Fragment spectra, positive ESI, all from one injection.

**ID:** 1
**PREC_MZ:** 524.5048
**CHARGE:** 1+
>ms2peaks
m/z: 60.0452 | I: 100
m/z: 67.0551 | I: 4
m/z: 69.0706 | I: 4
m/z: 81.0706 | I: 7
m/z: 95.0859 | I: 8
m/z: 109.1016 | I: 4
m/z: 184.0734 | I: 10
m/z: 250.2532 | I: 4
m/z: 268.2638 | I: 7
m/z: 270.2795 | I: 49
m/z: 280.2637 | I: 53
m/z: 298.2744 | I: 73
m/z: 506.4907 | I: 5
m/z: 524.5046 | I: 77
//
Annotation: Ion formula C33H66NO3+; adduct and structure open. Likely class: Sphingolipids. Retention time: 459 s.
Peak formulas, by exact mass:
m/z 60.0452 C2H6NO+
m/z 69.0706 C5H9+
m/z 81.0706 C6H9+
m/z 95.0859 C7H11+
m/z 268.2638 C17H34NO+
m/z 270.2795 C17H36NO+
m/z 280.2637 C18H34NO+
m/z 298.2744 C18H36NO2+
m/z 524.5046 C33H66NO3+ (precursor)

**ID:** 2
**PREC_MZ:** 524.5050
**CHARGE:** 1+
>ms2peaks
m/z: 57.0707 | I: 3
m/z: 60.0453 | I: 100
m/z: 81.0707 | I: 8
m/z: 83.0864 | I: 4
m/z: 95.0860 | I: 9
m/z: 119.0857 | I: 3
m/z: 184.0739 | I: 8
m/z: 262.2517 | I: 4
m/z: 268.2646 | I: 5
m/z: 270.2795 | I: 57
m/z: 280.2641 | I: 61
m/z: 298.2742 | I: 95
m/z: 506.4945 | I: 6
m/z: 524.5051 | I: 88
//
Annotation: Ion formula C33H66NO3+; adduct and structure open. Likely class: Sphingolipids. Retention time: 460 s.
Peak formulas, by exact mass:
m/z 60.0453 C2H6NO+
m/z 81.0707 C6H9+
m/z 95.0860 C7H11+
m/z 268.2646 C17H34NO+
m/z 270.2795 C17H36NO+
m/z 280.2641 C18H34NO+
m/z 298.2742 C18H36NO2+
m/z 506.4945 C33H64NO2+ (loss of H2O)
m/z 524.5051 C33H66NO3+ (precursor)

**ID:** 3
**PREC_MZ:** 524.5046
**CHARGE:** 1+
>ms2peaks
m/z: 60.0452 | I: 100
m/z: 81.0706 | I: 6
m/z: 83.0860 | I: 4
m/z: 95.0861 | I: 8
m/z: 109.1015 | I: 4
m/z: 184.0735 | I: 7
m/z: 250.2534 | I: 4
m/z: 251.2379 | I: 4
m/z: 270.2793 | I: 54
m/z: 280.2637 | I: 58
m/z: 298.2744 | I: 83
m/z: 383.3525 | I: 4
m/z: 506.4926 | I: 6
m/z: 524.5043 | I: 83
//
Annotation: Ion formula C33H66NO3+; adduct and structure open. Likely class: Sphingolipids. Retention time: 462 s.
Peak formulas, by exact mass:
m/z 60.0452 C2H6NO+
m/z 81.0706 C6H9+
m/z 83.0860 C6H11+
m/z 95.0861 C7H11+
m/z 109.1015 C8H13+
m/z 250.2534 C17H32N+
m/z 251.2379 C17H31O+
m/z 270.2793 C17H36NO+
m/z 280.2637 C18H34NO+
m/z 298.2744 C18H36NO2+
m/z 383.3525 C24H47O3+ (loss of C9H19N)
m/z 506.4926 C33H64NO2+ (loss of H2O)
m/z 524.5043 C33H66NO3+ (precursor)

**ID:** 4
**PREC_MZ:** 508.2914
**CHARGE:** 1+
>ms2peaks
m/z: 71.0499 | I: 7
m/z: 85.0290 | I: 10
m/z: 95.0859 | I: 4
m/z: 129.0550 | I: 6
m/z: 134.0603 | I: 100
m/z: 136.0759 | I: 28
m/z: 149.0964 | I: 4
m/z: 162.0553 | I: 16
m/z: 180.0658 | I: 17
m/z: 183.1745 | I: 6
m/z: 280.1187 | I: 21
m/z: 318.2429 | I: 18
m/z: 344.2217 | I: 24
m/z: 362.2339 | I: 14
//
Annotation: C27H42NO8+; most likely C27H41NO8 as [M+H]+. No structure assigned. Retention time: 463 s.
Peak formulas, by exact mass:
m/z 71.0499 C4H7O+
m/z 85.0290 C4H5O2+
m/z 95.0859 C7H11+
m/z 129.0550 C6H9O3+
m/z 134.0603 C8H8NO+
m/z 136.0759 C8H10NO+
m/z 162.0553 C9H8NO2+
m/z 180.0658 C9H10NO3+
m/z 183.1745 C12H23O+
m/z 280.1187 C14H18NO5+
m/z 318.2429 C20H32NO2+ (loss of C7H10O6)
m/z 344.2217 C21H30NO3+ (loss of C6H12O5)
m/z 362.2339 C21H32NO4+ (loss of C6H10O4)
Structure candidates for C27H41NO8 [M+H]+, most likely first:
CCCCCCCCCCCC(=O)NC(=Cc1ccc(OC2OC(C)C(O)C(O)C2O)cc1)C(=O)O (in silico) (19%)
other (81%)

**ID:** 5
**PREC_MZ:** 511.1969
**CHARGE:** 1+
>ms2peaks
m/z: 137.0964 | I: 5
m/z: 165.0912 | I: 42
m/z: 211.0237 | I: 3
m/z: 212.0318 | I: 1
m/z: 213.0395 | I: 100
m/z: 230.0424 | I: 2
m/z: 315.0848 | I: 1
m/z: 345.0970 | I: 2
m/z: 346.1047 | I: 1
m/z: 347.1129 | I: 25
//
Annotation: Ion C28H31O9+; neutral C28H30O9, RDBE 14; structure open. Retention time: 468 s.
Peak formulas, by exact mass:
m/z 137.0964 C9H13O+
m/z 165.0912 C10H13O2+
m/z 213.0395 C9H9O6+
m/z 347.1129 C18H19O7+ (loss of C10H12O2)

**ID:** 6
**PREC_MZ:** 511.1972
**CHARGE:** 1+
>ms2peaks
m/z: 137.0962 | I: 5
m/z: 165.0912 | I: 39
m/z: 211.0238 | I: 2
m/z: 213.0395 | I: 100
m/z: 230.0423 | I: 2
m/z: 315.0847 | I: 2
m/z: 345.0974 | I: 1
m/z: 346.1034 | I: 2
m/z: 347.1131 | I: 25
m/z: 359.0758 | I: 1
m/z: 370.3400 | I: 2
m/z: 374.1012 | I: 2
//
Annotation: Formula only (level 4): ion C28H31O9+; adduct uncertain. Retention time: 470 s.
Peak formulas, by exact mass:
m/z 137.0962 C9H13O+
m/z 165.0912 C10H13O2+
m/z 213.0395 C9H9O6+
m/z 347.1131 C18H19O7+ (loss of C10H12O2)

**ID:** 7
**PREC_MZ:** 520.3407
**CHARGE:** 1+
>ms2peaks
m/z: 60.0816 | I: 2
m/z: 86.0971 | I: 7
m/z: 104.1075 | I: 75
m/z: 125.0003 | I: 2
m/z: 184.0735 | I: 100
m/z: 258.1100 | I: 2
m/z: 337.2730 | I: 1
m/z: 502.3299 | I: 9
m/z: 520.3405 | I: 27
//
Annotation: Fragments are those of a lysophosphatidylcholine. Mass fits LPC 18:2, C26H50NO7P, as [M+H]+. Retention time: 471 s.
Peak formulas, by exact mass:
m/z 86.0971 C5H12N+
m/z 104.1075 C5H14NO+
m/z 184.0735 C5H15NO4P+
m/z 502.3299 C26H49NO6P+ (loss of H2O)
m/z 520.3405 C26H51NO7P+ (precursor)

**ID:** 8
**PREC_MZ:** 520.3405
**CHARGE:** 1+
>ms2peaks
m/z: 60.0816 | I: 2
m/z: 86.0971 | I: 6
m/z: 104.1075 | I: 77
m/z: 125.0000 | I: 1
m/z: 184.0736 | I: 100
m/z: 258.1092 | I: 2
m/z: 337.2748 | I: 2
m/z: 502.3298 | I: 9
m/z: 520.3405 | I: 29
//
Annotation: LPC 18:2, C26H50NO7P, [M+H]+; lysophosphatidylcholine by its class-specific fragments. Retention time: 474 s.
Peak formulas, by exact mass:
m/z 86.0971 C5H12N+
m/z 104.1075 C5H14NO+
m/z 184.0736 C5H15NO4P+
m/z 502.3298 C26H49NO6P+ (loss of H2O)
m/z 520.3405 C26H51NO7P+ (precursor)

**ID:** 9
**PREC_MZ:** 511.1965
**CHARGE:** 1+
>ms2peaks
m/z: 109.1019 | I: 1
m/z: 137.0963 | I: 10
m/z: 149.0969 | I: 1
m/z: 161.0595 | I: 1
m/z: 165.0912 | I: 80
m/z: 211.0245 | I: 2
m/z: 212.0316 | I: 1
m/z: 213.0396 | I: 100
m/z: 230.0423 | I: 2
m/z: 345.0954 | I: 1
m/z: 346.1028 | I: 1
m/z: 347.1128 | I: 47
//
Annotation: Formula only (level 4): ion C28H31O9+; adduct uncertain. Retention time: 475 s.
Peak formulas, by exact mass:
m/z 137.0963 C9H13O+
m/z 165.0912 C10H13O2+
m/z 213.0396 C9H9O6+
m/z 347.1128 C18H19O7+ (loss of C10H12O2)

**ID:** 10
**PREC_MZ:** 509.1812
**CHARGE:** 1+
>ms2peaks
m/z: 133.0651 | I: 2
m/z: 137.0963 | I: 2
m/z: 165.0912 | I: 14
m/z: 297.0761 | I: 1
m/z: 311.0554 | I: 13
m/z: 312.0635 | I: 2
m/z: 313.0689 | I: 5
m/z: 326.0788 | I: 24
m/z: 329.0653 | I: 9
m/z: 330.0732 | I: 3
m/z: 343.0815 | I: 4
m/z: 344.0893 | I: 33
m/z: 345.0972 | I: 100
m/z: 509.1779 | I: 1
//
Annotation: Ion C28H29O9+; neutral C28H28O9, RDBE 15; structure open. Retention time: 476 s.
Peak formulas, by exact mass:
m/z 165.0912 C10H13O2+
m/z 311.0554 C17H11O6+ (loss of C11H18O3)
m/z 326.0788 C18H14O6+•
m/z 329.0653 C17H13O7+ (loss of C11H16O2)
m/z 343.0815 C18H15O7+ (loss of C10H14O2)
m/z 344.0893 C18H16O7+•
m/z 345.0972 C18H17O7+ (loss of C10H12O2)
m/z 509.1779 C28H29O9+ (precursor)

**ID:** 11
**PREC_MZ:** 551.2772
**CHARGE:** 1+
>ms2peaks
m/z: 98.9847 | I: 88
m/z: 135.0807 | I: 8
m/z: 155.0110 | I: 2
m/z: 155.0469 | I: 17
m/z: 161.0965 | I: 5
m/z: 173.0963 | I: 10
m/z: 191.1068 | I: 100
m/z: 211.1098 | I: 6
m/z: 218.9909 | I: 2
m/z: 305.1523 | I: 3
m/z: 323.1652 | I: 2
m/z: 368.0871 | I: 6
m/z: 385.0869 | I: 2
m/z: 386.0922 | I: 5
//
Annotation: C29H44O8P+; most likely C29H43O8P as [M+H]+. No structure assigned. Retention time: 484 s.
Peak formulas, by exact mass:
m/z 98.9847 H4O4P+
m/z 135.0807 C9H11O+
m/z 155.0469 C4H12O4P+
m/z 161.0965 C11H13O+
m/z 173.0963 C12H13O+
m/z 191.1068 C12H15O2+
m/z 211.1098 C8H20O4P+
Structure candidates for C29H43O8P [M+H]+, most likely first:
CCCCOP(=O)(OCCCC)OCC(O)COc1ccc(C(C)(C)c2ccc(OCC3CO3)cc2)cc1 (in silico) (20%)
other (80%)

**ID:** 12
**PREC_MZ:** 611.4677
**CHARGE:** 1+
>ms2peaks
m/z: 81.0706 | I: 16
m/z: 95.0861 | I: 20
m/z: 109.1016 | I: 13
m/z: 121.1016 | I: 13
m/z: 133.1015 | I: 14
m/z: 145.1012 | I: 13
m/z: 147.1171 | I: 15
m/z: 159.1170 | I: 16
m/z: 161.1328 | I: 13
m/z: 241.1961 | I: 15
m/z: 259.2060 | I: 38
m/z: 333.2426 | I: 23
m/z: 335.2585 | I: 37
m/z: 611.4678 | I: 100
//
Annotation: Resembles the [M+H]+ spectrum of DG 36:6 (m/z 613.4827); the precursor differs by -H2. That gives C39H62O5 ([M+H]+). Likely change: two fewer hydrogens (one more ring or double bond). The link is tentative. Retention time: 493 s.
Peak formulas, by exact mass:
m/z 81.0706 C6H9+
m/z 95.0861 C7H11+
m/z 109.1016 C8H13+
m/z 121.1016 C9H13+
m/z 133.1015 C10H13+
m/z 145.1012 C11H13+
m/z 147.1171 C11H15+
m/z 159.1170 C12H15+
m/z 161.1328 C12H17+
m/z 259.2060 C18H27O+
m/z 333.2426 C21H33O3+
m/z 335.2585 C21H35O3+
m/z 611.4678 C39H63O5+ (precursor)

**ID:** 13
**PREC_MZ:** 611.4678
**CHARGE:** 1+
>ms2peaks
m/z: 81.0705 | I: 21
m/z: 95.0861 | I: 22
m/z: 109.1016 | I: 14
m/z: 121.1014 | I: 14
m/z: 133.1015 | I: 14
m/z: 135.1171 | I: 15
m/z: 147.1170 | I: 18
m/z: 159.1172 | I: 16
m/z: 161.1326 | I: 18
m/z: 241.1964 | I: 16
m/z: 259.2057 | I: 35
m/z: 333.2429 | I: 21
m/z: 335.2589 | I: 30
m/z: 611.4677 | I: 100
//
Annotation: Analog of DG 36:6; mass difference -2.0157, -H2. That gives C39H62O5 ([M+H]+). Likely change: two fewer hydrogens (one more ring or double bond). The formula is firmer than the structure. Retention time: 496 s.
Peak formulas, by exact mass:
m/z 81.0705 C6H9+
m/z 95.0861 C7H11+
m/z 109.1016 C8H13+
m/z 121.1014 C9H13+
m/z 133.1015 C10H13+
m/z 135.1171 C10H15+
m/z 147.1170 C11H15+
m/z 159.1172 C12H15+
m/z 161.1326 C12H17+
m/z 259.2057 C18H27O+
m/z 333.2429 C21H33O3+
m/z 335.2589 C21H35O3+
m/z 611.4677 C39H63O5+ (precursor)

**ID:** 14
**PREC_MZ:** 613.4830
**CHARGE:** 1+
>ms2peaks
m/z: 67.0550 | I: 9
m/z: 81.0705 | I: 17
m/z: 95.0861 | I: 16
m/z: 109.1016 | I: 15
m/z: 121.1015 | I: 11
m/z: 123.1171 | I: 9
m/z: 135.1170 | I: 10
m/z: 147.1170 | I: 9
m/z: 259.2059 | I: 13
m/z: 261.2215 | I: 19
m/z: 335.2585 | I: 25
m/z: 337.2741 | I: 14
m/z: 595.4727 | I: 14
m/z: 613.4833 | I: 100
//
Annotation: Ion formula C39H65O5+; adduct and structure open. Likely class: Glycerolipids. Retention time: 497 s.
Peak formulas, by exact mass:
m/z 67.0550 C5H7+
m/z 81.0705 C6H9+
m/z 95.0861 C7H11+
m/z 109.1016 C8H13+
m/z 121.1015 C9H13+
m/z 123.1171 C9H15+
m/z 135.1170 C10H15+
m/z 147.1170 C11H15+
m/z 259.2059 C18H27O+
m/z 261.2215 C18H29O+
m/z 335.2585 C21H35O3+
m/z 337.2741 C21H37O3+
m/z 595.4727 C39H63O4+ (loss of H2O)
m/z 613.4833 C39H65O5+ (precursor)

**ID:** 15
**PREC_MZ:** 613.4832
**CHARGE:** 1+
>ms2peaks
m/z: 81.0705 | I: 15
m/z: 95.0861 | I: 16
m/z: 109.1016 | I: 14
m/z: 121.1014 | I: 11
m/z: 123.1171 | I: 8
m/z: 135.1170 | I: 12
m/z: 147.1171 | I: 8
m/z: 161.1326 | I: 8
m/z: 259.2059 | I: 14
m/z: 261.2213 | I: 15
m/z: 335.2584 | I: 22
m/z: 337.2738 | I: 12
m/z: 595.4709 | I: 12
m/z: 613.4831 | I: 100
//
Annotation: Ion formula C39H65O5+; adduct and structure open. Likely class: Glycerolipids. Retention time: 498 s.
Peak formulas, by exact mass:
m/z 81.0705 C6H9+
m/z 95.0861 C7H11+
m/z 109.1016 C8H13+
m/z 121.1014 C9H13+
m/z 123.1171 C9H15+
m/z 135.1170 C10H15+
m/z 147.1171 C11H15+
m/z 161.1326 C12H17+
m/z 259.2059 C18H27O+
m/z 261.2213 C18H29O+
m/z 335.2584 C21H35O3+
m/z 337.2738 C21H37O3+
m/z 595.4709 C39H63O4+ (loss of H2O)
m/z 613.4831 C39H65O5+ (precursor)

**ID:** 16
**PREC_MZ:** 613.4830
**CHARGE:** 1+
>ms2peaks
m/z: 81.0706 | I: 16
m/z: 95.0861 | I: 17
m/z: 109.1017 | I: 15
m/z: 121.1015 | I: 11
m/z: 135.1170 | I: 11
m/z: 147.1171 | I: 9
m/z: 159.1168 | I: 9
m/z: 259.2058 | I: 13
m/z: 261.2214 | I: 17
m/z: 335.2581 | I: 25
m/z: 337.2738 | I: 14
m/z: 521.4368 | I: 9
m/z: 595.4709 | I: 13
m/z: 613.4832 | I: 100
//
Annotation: Ion formula C39H65O5+; adduct and structure open. Likely class: Glycerolipids. Retention time: 501 s.
Peak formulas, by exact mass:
m/z 81.0706 C6H9+
m/z 95.0861 C7H11+
m/z 109.1017 C8H13+
m/z 121.1015 C9H13+
m/z 135.1170 C10H15+
m/z 147.1171 C11H15+
m/z 159.1168 C12H15+
m/z 259.2058 C18H27O+
m/z 261.2214 C18H29O+
m/z 335.2581 C21H35O3+
m/z 337.2738 C21H37O3+
m/z 521.4368 C36H57O2+ (loss of C3H8O3)
m/z 595.4709 C39H63O4+ (loss of H2O)
m/z 613.4832 C39H65O5+ (precursor)

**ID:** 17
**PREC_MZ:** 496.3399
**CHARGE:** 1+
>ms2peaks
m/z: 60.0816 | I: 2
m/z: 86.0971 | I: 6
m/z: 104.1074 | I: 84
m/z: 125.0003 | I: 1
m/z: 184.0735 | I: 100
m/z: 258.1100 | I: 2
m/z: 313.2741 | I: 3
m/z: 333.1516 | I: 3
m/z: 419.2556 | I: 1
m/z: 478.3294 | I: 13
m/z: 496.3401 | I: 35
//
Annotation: Lipid: LPC 16:0 (C24H50NO7P, [M+H]+). Retention time: 501 s.
Peak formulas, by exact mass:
m/z 86.0971 C5H12N+
m/z 104.1074 C5H14NO+
m/z 184.0735 C5H15NO4P+
m/z 478.3294 C24H49NO6P+ (loss of H2O)
m/z 496.3401 C24H51NO7P+ (precursor)

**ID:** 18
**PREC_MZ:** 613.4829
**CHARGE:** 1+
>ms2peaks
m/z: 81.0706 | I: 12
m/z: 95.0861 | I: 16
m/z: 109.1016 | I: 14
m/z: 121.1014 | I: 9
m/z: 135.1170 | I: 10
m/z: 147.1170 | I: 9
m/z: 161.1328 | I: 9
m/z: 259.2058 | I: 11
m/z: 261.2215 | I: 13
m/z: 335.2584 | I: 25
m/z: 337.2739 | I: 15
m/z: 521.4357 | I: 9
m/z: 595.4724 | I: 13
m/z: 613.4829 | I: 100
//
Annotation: Ion formula C39H65O5+; adduct and structure open. Likely class: Glycerolipids. Retention time: 502 s.
Peak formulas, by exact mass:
m/z 81.0706 C6H9+
m/z 95.0861 C7H11+
m/z 109.1016 C8H13+
m/z 121.1014 C9H13+
m/z 135.1170 C10H15+
m/z 147.1170 C11H15+
m/z 161.1328 C12H17+
m/z 259.2058 C18H27O+
m/z 261.2215 C18H29O+
m/z 335.2584 C21H35O3+
m/z 337.2739 C21H37O3+
m/z 521.4357 C36H57O2+ (loss of C3H8O3)
m/z 595.4724 C39H63O4+ (loss of H2O)
m/z 613.4829 C39H65O5+ (precursor)

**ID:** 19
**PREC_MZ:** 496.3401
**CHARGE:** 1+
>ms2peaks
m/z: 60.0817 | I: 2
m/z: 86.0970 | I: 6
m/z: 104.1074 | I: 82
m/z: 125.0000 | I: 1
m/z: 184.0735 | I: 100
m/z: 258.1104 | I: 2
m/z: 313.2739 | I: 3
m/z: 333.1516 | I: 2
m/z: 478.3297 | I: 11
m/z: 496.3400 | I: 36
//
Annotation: LPC 16:0, C24H50NO7P, [M+H]+; lysophosphatidylcholine by its class-specific fragments. Retention time: 503 s.
Peak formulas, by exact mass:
m/z 86.0970 C5H12N+
m/z 104.1074 C5H14NO+
m/z 184.0735 C5H15NO4P+
m/z 478.3297 C24H49NO6P+ (loss of H2O)
m/z 496.3400 C24H51NO7P+ (precursor)

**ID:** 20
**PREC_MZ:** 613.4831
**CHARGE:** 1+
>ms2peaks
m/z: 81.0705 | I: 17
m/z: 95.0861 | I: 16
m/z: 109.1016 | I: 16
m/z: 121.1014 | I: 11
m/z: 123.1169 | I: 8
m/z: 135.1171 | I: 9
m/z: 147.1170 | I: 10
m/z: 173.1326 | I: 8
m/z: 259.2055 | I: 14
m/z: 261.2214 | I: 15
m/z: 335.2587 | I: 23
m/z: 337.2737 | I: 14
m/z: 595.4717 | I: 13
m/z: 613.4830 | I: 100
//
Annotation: Ion formula C39H65O5+; adduct and structure open. Likely class: Glycerolipids. Retention time: 503 s.
Peak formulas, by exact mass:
m/z 81.0705 C6H9+
m/z 95.0861 C7H11+
m/z 109.1016 C8H13+
m/z 121.1014 C9H13+
m/z 123.1169 C9H15+
m/z 135.1171 C10H15+
m/z 147.1170 C11H15+
m/z 173.1326 C13H17+
m/z 259.2055 C18H27O+
m/z 261.2214 C18H29O+
m/z 335.2587 C21H35O3+
m/z 337.2737 C21H37O3+
m/z 595.4717 C39H63O4+ (loss of H2O)
m/z 613.4830 C39H65O5+ (precursor)

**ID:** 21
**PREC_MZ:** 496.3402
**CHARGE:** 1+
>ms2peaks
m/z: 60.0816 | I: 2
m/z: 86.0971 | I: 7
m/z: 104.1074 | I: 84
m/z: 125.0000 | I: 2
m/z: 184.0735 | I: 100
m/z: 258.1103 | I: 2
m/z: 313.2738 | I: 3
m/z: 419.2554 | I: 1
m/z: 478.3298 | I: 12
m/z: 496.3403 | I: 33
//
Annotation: Fragments are those of a lysophosphatidylcholine. Mass fits LPC 16:0, C24H50NO7P, as [M+H]+. Retention time: 504 s.
Peak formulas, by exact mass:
m/z 86.0971 C5H12N+
m/z 104.1074 C5H14NO+
m/z 184.0735 C5H15NO4P+
m/z 478.3298 C24H49NO6P+ (loss of H2O)
m/z 496.3403 C24H51NO7P+ (precursor)

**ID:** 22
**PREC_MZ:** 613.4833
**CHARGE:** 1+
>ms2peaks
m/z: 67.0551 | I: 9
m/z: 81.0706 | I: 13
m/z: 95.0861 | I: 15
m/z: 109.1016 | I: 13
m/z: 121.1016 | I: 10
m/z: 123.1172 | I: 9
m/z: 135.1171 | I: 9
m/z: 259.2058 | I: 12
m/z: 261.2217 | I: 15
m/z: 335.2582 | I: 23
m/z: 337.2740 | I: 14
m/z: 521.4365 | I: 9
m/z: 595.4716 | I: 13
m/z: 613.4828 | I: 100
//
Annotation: C39H65O5+; most likely C39H64O5 as [M+H]+. No structure assigned. Likely class: Glycerolipids. Retention time: 504 s.
Peak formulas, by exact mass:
m/z 67.0551 C5H7+
m/z 81.0706 C6H9+
m/z 95.0861 C7H11+
m/z 109.1016 C8H13+
m/z 121.1016 C9H13+
m/z 123.1172 C9H15+
m/z 135.1171 C10H15+
m/z 259.2058 C18H27O+
m/z 261.2217 C18H29O+
m/z 335.2582 C21H35O3+
m/z 337.2740 C21H37O3+
m/z 521.4365 C36H57O2+ (loss of C3H8O3)
m/z 595.4716 C39H63O4+ (loss of H2O)
m/z 613.4828 C39H65O5+ (precursor)

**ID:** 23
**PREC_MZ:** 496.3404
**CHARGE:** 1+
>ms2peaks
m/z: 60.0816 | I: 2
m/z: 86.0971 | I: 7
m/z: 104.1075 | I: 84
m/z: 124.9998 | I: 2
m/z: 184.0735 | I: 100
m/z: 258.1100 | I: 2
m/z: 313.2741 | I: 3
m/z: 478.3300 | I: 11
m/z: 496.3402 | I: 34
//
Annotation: LPC 16:0, C24H50NO7P, [M+H]+; lysophosphatidylcholine by its class-specific fragments. Retention time: 505 s.
Peak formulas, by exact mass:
m/z 86.0971 C5H12N+
m/z 104.1075 C5H14NO+
m/z 184.0735 C5H15NO4P+
m/z 478.3300 C24H49NO6P+ (loss of H2O)
m/z 496.3402 C24H51NO7P+ (precursor)

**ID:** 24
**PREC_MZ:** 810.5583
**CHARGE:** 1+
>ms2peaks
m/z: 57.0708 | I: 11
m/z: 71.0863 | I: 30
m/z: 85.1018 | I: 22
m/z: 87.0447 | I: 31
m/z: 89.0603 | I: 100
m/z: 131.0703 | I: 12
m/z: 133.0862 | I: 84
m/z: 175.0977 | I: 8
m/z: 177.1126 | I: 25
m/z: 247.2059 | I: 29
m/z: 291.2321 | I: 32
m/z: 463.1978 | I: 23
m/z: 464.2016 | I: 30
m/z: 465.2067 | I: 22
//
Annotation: Ion formula C41H80NO14+; adduct and structure open. Retention time: 506 s.
Peak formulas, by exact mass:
m/z 57.0708 C4H9+
m/z 71.0863 C5H11+
m/z 85.1018 C6H13+
m/z 87.0447 C4H7O2+
m/z 89.0603 C4H9O2+
m/z 131.0703 C6H11O3+
m/z 133.0862 C6H13O3+
m/z 175.0977 C8H15O4+
m/z 177.1126 C8H17O4+
m/z 247.2059 C17H27O+
m/z 291.2321 C19H31O2+

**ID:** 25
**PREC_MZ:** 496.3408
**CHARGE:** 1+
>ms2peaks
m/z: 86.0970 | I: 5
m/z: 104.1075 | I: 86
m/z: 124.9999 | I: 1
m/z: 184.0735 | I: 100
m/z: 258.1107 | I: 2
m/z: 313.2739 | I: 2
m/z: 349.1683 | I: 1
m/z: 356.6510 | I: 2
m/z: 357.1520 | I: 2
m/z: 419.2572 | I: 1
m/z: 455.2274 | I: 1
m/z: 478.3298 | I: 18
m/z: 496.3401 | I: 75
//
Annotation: lysophosphatidylcholine; LPC 16:0; C24H50NO7P; [M+H]+. Retention time: 506 s.
Peak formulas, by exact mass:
m/z 86.0970 C5H12N+
m/z 104.1075 C5H14NO+
m/z 184.0735 C5H15NO4P+
m/z 478.3298 C24H49NO6P+ (loss of H2O)
m/z 496.3401 C24H51NO7P+ (precursor)

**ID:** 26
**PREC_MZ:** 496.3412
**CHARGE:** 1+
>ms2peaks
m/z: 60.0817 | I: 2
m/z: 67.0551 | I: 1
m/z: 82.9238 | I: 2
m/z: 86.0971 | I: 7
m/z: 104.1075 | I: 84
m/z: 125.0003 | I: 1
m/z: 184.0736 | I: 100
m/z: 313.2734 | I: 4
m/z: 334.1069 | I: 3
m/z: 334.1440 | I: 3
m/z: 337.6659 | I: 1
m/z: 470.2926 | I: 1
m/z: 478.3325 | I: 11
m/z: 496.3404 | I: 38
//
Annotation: lysophosphatidylcholine; LPC 16:0; C24H50NO7P; [M+H]+. Retention time: 509 s.
Peak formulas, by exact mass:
m/z 86.0971 C5H12N+
m/z 104.1075 C5H14NO+
m/z 184.0736 C5H15NO4P+
m/z 478.3325 C24H49NO6P+ (loss of H2O)
m/z 496.3404 C24H51NO7P+ (precursor)

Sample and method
Organism or sample type: Mentha x piperita
Instrument: Orbitrap Fusion
Sample: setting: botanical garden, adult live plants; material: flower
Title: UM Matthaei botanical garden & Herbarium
